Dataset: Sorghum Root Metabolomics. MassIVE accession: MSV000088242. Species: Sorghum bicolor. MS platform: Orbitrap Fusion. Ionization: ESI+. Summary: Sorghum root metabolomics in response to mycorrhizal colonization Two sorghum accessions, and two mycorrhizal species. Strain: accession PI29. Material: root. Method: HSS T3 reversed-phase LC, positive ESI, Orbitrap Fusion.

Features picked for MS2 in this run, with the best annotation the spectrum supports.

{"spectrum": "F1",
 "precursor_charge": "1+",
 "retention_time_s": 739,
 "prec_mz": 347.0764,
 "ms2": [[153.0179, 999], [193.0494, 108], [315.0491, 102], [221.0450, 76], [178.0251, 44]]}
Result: Ion formula C17H15O8+; adduct and structure open.
Peak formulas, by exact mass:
315.0491: C16H11O7+ (loss of CH4O)
193.0494: C10H9O4+
153.0179: C7H5O4+

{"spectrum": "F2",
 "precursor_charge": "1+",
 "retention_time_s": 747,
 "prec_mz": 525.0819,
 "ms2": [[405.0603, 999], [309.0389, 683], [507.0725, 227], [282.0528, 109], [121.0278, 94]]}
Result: Likely formula C29H16O10 ([M+H]+, ion C29H17O10+).
Peak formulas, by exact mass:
405.0603: C22H13O8+
309.0389: C17H9O6+
121.0278: C7H5O2+
Ranked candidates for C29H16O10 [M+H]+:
Cc1cc(O)c2c(c1)C(=O)c1c(c(O)cc(O)c1-c1c(O)cc(O)c3c1C(=O)c1cccc(O)c1C3=O)C2=O (in silico), p=0.10
Cc1cc(O)c2c(c1)C(=O)c1cc(O)c(-c3c(O)cc4c(c3O)C(=O)c3c(O)cccc3C4=O)c(O)c1C2=O (in silico), p=0.08
none of these, p=0.82

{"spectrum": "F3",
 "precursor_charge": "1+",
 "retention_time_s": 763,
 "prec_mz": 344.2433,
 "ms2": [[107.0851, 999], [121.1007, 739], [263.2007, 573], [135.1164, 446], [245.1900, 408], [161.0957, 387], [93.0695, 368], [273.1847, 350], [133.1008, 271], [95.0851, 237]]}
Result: Likely formula C18H30O5 ([M+NH4]+, ion C18H34NO5+).
Peak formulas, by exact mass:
273.1847: C18H25O2+ (loss of H9NO3)
263.2007: C17H27O2+ (loss of CH7NO3)
245.1900: C17H25O+ (loss of CH9NO4)
161.0957: C11H13O+
135.1164: C10H15+
133.1008: C10H13+
121.1007: C9H13+
107.0851: C8H11+
95.0851: C7H11+
93.0695: C7H9+

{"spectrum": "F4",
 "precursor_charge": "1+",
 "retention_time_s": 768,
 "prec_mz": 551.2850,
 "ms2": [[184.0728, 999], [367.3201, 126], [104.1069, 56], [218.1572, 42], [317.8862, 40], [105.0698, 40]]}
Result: Not annotated.

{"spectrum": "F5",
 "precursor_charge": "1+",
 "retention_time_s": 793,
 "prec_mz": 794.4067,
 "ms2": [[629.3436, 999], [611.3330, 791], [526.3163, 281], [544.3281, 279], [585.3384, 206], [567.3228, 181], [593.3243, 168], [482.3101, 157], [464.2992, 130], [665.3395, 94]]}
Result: Unassigned.

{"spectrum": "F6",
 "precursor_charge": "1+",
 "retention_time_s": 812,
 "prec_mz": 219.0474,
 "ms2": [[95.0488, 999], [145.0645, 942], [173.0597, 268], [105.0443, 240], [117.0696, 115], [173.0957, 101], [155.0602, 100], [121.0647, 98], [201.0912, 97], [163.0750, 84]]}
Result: Ion formula C12H11O2S+; adduct and structure open.
Peak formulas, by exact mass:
173.0597: C11H9O2+ (loss of CH2S)
145.0645: C10H9O+ (loss of C2H2OS)
121.0647: C8H9O+ (loss of C4H2OS)
117.0696: C9H9+
95.0488: C6H7O+

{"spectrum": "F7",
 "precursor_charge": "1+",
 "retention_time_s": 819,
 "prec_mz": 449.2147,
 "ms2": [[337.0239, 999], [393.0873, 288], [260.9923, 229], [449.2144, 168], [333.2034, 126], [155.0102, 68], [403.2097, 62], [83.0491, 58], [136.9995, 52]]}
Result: No confident match or formula.

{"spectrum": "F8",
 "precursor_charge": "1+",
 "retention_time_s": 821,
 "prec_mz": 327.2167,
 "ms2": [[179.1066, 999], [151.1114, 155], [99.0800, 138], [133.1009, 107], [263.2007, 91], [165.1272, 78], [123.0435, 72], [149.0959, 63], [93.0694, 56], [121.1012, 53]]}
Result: Ion formula C18H31O5+; adduct and structure open.
Peak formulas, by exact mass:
263.2007: C17H27O2+ (loss of CH2O2 + H2O)
179.1066: C11H15O2+
165.1272: C11H17O+
151.1114: C10H15O+
149.0959: C10H13O+
133.1009: C10H13+
123.0435: C7H7O2+
121.1012: C9H13+
99.0800: C6H11O+
93.0694: C7H9+

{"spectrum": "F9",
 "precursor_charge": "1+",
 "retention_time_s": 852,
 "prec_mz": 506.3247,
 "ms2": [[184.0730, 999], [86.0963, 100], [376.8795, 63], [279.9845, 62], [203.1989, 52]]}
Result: Ion formula C25H49NO7P+; adduct and structure open.
Peak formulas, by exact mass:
184.0730: C5H15NO4P+
86.0963: C5H12N+

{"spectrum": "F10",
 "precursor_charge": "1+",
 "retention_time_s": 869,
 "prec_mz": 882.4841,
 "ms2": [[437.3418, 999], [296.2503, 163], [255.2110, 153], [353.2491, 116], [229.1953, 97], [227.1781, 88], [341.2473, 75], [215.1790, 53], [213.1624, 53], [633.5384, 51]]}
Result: Not annotated.

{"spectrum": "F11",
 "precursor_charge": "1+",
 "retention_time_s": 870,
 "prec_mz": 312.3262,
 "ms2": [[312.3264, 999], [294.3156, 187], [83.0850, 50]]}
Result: Ion formula C20H42NO+; adduct and structure open.
Peak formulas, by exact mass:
312.3264: precursor
294.3156: C20H40N+ (loss of H2O)
83.0850: C6H11+

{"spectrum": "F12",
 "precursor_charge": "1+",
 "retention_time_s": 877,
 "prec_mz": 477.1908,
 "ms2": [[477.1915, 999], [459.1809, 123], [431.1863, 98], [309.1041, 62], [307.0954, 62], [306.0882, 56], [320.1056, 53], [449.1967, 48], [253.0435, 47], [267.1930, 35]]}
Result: Unknown.

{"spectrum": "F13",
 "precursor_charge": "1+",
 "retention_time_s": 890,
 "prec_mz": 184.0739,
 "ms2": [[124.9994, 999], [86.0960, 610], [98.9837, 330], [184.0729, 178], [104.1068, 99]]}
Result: [M]+ of C5H15NO4P: Phosphocholine, C[N+](C)(C)CCOP(=O)([O-])O.
Peak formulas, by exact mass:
184.0729: precursor
124.9994: C2H6O4P+ (loss of C3H9N)
104.1068: C5H14NO+ choline
98.9837: H4O4P+ (loss of C5H11N)
86.0960: C5H12N+ (loss of H3PO4)
Ranked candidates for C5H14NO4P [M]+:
Phosphocholine, C[N+](C)(C)CCOP(=O)([O-])O, p=0.96
none of these, p=0.04

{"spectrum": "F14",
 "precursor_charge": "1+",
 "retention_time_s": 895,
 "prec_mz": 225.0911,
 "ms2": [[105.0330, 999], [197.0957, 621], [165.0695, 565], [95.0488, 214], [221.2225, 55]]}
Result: Ion formula C15H13O2+; adduct and structure open.
Peak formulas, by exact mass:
197.0957: C14H13O+ (loss of CO)
165.0695: C13H9+ (loss of C2H4O2)
105.0330: C7H5O+
95.0488: C6H7O+
Ranked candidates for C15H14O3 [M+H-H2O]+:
methyl 2-hydroxy-2,2-diphenylacetate, COC(=O)C(O)(c1ccccc1)c1ccccc1, p=0.12
2-hydroxy-2-methoxy-1,2-diphenylethanone, COC(O)(C(=O)c1ccccc1)c1ccccc1 (in silico), p=0.06
none of these, p=0.82

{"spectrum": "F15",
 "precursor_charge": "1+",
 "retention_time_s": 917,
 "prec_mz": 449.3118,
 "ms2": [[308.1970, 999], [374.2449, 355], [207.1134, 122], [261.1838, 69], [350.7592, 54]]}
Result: No annotation.

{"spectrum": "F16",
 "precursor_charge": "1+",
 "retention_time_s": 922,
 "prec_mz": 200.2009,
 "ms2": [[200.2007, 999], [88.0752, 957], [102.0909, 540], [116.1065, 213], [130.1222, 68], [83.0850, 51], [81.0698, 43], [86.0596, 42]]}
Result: Likely formula C12H25NO ([M+H]+, ion C12H26NO+).
Peak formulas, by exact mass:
200.2007: precursor
130.1222: C7H16NO+ (loss of C5H10)
116.1065: C6H14NO+ (loss of C6H12)
102.0909: C5H12NO+ (loss of C7H14)
88.0752: C4H10NO+
86.0596: C4H8NO+
83.0850: C6H11+
81.0698: C6H9+
Ranked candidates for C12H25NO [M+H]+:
Dodecanamide, CCCCCCCCCCCC(N)=O, p=0.44
N,N-Dimethyldecanamide, CCCCCCCCCC(=O)N(C)C, p=0.05
none of these, p=0.51

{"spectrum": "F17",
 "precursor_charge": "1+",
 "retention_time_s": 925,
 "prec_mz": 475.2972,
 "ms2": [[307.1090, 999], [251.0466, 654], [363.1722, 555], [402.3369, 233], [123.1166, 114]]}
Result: Likely formula C28H43O4P ([M+H]+, ion C28H44O4P+). Likely class: Organic phosphoric acids and derivatives.
Peak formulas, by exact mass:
307.1090: C16H20O4P+
251.0466: C12H12O4P+
123.1166: C9H15+
Ranked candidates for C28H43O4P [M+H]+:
bis(2,4-ditert-butylphenyl) hydrogen phosphate, CC(C)(C)c1ccc(OP(=O)(O)Oc2ccc(C(C)(C)C)cc2C(C)(C)C)c(C(C)(C)C)c1, p=0.38
bis(4-tert-butylphenyl) 2-ethylhexyl phosphate, CCCCC(CC)COP(=O)(Oc1ccc(C(C)(C)C)cc1)Oc1ccc(C(C)(C)C)cc1, p=0.10
CC(C)(C)CC(C)(C)c1ccc(OP(=O)(O)Oc2ccc(C(C)(C)CC(C)(C)C)cc2)cc1, p=0.05
none of these, p=0.47

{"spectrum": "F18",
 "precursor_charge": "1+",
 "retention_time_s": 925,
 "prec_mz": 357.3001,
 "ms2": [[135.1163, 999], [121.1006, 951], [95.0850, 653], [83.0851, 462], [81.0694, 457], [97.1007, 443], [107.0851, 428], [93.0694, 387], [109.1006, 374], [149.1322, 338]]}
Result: [M+H]+ of MG 18:1, C21H40O4.
Peak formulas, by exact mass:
149.1322: C11H17+
135.1163: C10H15+
121.1006: C9H13+
109.1006: C8H13+
107.0851: C8H11+
97.1007: C7H13+
95.0850: C7H11+
93.0694: C7H9+
83.0851: C6H11+
81.0694: C6H9+

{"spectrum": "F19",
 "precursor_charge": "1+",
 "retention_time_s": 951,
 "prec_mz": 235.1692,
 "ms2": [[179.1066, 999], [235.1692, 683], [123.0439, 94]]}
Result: [M+H]+ of C15H22O2: 3,5-Ditert-butyl-4-hydroxybenzaldehyde, CC(C)(C)c1cc(C=O)cc(C(C)(C)C)c1O.
Peak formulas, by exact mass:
235.1692: precursor
179.1066: C11H15O2+ from *c1cc(C=O)cc(C(C)(C)C)c1O
123.0439: C7H7O2+
Ranked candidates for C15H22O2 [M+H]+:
3,5-Ditert-butyl-4-hydroxybenzaldehyde, CC(C)(C)c1cc(C=O)cc(C(C)(C)C)c1O, p=0.90
3,5-Di-tert-butylsalicylaldehyde, CC(C)(C)c1cc(C=O)c(O)c(C(C)(C)C)c1, p=0.05
none of these, p=0.05

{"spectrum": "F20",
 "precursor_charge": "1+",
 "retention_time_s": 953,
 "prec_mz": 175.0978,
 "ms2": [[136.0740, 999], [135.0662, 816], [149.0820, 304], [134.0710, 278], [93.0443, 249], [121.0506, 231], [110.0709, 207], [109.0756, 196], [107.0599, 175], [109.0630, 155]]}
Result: Ion formula C9H11N4+; adduct and structure open.
Peak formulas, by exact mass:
149.0820: C7H9N4+ (loss of C2H2)
136.0740: C6H8N4+•
135.0662: C6H7N4+ (loss of C3H4)
134.0710: C7H8N3+ (loss of C2H3N)
121.0506: C5H5N4+ (loss of C4H6)
110.0709: C5H8N3+ (loss of C4H3N)
109.0756: C6H9N2+ (loss of C3H2N2)
109.0630: C5H7N3+•
107.0599: C6H7N2+ (loss of C3H4N2)
93.0443: C5H5N2+ (loss of C4H6N2)

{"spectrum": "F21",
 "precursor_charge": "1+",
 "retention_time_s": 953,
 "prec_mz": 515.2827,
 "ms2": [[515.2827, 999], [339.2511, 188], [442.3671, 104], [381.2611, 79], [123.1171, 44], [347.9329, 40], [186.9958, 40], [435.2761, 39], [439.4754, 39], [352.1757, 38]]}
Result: Likely formula C24H44O10 ([M+Na]+, ion C24H44NaO10+). Another ion of the same compound would help confirm this.
Peak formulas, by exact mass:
515.2827: precursor
381.2611: C20H38NaO5+
339.2511: C20H35O4+
123.1171: C9H15+

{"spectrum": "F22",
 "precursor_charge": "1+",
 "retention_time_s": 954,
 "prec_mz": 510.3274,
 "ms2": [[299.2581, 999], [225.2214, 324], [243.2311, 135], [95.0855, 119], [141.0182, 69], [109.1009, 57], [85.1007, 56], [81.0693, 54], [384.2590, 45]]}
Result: Likely formula C24H44O10 ([M+NH4]+, ion C24H48NO10+). Likely class: Fatty Acyls.
Peak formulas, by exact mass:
384.2590: C17H38NO8+
299.2581: C18H35O3+
243.2311: C15H31O2+
225.2214: C15H29O+
141.0182: C6H5O4+
109.1009: C8H13+
95.0855: C7H11+
85.1007: C6H13+
81.0693: C6H9+
Ranked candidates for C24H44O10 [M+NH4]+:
CCCCCCCCCCCCCCC(=O)OCC(O)COC1OC(C(=O)O)C(O)C(O)C1O (in silico), p=0.13
CCCCCCCCCCCCCCC(=O)OCC(CO)OC1OC(C(=O)O)C(O)C(O)C1O (in silico), p=0.04
none of these, p=0.83

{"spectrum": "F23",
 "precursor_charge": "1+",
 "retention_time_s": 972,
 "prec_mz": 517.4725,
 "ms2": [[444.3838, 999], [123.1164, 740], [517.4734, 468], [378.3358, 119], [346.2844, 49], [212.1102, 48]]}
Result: Unknown.

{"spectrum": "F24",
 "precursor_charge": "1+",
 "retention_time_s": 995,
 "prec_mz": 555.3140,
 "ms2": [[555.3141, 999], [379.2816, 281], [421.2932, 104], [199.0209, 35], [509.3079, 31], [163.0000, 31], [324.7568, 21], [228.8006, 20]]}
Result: Likely formula C27H48O10 ([M+Na]+, ion C27H48NaO10+).
Peak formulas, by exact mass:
555.3141: precursor
509.3079: C26H46NaO8+ (loss of CH2O2)
421.2932: C25H41O5+
379.2816: C21H40NaO4+
199.0209: C6H8NaO6+
163.0000: C6H4NaO4+

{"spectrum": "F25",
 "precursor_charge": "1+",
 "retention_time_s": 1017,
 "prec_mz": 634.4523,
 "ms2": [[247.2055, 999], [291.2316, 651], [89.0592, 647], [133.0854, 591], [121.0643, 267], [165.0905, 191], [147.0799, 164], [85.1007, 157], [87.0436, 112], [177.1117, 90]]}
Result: Level 3: C33H60O10 | [M+NH4]+ | Nonoxynol-9 or isomer | CCCCCCCCCc1ccc(OCCOCCOCCOCCOCCOCCOCCOCCOCCO)cc1.
Peak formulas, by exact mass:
291.2316: C19H31O2+
247.2055: C17H27O+
177.1117: C8H17O4+
165.0905: C10H13O2+
147.0799: C10H11O+
133.0854: C6H13O3+
121.0643: C8H9O+
89.0592: C4H9O2+
87.0436: C4H7O2+
85.1007: C6H13+
